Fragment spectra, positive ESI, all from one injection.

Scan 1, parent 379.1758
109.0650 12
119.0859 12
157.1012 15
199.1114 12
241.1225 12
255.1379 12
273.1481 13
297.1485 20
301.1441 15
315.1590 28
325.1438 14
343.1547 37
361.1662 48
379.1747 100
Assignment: Likely formula C20H26O7 ([M+H]+, ion C20H27O7+). Eluted at 5.1 min.
Annotated peaks: m/z 109.0650 C7H9O+; m/z 119.0859 C9H11+; m/z 157.1012 C12H13+; m/z 199.1114 C14H15O+ (loss of C6H12O6); m/z 241.1225 C16H17O2+ (loss of C4H10O5); m/z 255.1379 C17H19O2+ (loss of C3H8O5); m/z 273.1481 C17H21O3+ (loss of C3H6O4); m/z 297.1485 C19H21O3+ (loss of CH6O4); m/z 301.1441 C18H21O4+ (loss of C2H6O3); m/z 315.1590 C19H23O4+ (loss of CH2O2 + H2O); m/z 325.1438 C20H21O4+ (loss of 3 H2O); m/z 343.1547 C20H23O5+ (loss of 2 H2O); m/z 361.1662 C20H25O6+ (loss of H2O); m/z 379.1747 C20H27O7+ (precursor)

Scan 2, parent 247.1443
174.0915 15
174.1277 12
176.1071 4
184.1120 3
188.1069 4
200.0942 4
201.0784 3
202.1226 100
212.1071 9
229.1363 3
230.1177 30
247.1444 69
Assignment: Ion formula C14H19N2O2+; adduct and structure open. Eluted at 5.0 min.
Annotated peaks: m/z 174.0915 C11H12NO+ (loss of C3H7NO); m/z 174.1277 C12H16N+ (loss of C2H3NO2); m/z 202.1226 C13H16NO+ (loss of CH3NO); m/z 212.1071 C14H14NO+ (loss of H2O + NH3); m/z 230.1177 C14H16NO2+ (loss of NH3); m/z 247.1444 C14H19N2O2+ (precursor)

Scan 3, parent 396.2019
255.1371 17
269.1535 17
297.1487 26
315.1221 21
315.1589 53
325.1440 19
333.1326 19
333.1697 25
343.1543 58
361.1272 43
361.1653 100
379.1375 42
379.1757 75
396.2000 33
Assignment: Ion formula C20H30NO7+; adduct and structure open. Eluted at 5.0 min.
Annotated peaks: m/z 255.1371 C17H19O2+ (loss of C3H11NO5); m/z 269.1535 C18H21O2+ (loss of C2H9NO5); m/z 297.1487 C19H21O3+ (loss of CH9NO4); m/z 315.1221 C18H19O5+ (loss of C2H11NO2); m/z 315.1589 C19H23O4+ (loss of CH7NO3); m/z 325.1440 C20H21O4+ (loss of H9NO3); m/z 333.1326 C18H21O6+ (loss of C2H9NO); m/z 333.1697 C19H25O5+ (loss of CH5NO2); m/z 343.1543 C20H23O5+ (loss of 2 H2O + NH3); m/z 361.1653 C20H25O6+ (loss of H2O + NH3); m/z 379.1757 C20H27O7+ (loss of NH3); m/z 396.2000 C20H30NO7+ (precursor)

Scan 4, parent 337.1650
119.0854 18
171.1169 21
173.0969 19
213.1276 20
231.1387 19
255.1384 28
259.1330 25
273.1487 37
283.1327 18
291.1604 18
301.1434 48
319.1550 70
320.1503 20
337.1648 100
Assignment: Ion formula C18H25O6+; adduct and structure open. Eluted at 5.0 min.
Annotated peaks: m/z 119.0854 C9H11+; m/z 171.1169 C13H15+ (loss of C5H10O6); m/z 173.0969 C12H13O+ (loss of C6H12O5); m/z 213.1276 C15H17O+ (loss of C3H8O5); m/z 231.1387 C15H19O2+ (loss of C3H6O4); m/z 255.1384 C17H19O2+ (loss of CH6O4); m/z 259.1330 C16H19O3+ (loss of C2H6O3); m/z 273.1487 C17H21O3+ (loss of CH2O2 + H2O); m/z 283.1327 C18H19O3+ (loss of 3 H2O); m/z 291.1604 C17H23O4+ (loss of CH2O2); m/z 301.1434 C18H21O4+ (loss of 2 H2O); m/z 319.1550 C18H23O5+ (loss of H2O); m/z 337.1648 C18H25O6+ (precursor)

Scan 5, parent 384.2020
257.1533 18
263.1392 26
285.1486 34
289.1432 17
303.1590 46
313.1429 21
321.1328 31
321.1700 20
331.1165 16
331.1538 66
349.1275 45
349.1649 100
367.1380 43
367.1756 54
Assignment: Likely formula C19H26O7 ([M+NH4]+, ion C19H30NO7+). Eluted at 5.1 min.
Annotated peaks: m/z 257.1533 C17H21O2+ (loss of C2H9NO5); m/z 285.1486 C18H21O3+ (loss of CH9NO4); m/z 289.1432 C17H21O4+ (loss of C2H9NO3); m/z 303.1590 C18H23O4+ (loss of CH7NO3); m/z 313.1429 C19H21O4+ (loss of H9NO3); m/z 321.1328 C17H21O6+ (loss of C2H9NO); m/z 321.1700 C18H25O5+ (loss of CH5NO2); m/z 331.1538 C19H23O5+ (loss of 2 H2O + NH3); m/z 349.1649 C19H25O6+ (loss of H2O + NH3); m/z 367.1756 C19H27O7+ (loss of NH3)

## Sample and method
Source given for the study: environmental samples
Instrument: Q Exactive
Study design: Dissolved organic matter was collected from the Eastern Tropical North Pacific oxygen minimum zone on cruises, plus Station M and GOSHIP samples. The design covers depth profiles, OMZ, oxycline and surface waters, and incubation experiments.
Extract: solid phase extraction (PPL), methanol
Material: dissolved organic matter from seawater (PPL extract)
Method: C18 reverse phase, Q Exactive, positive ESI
Dataset: Lab ETNP 2017 and 2018
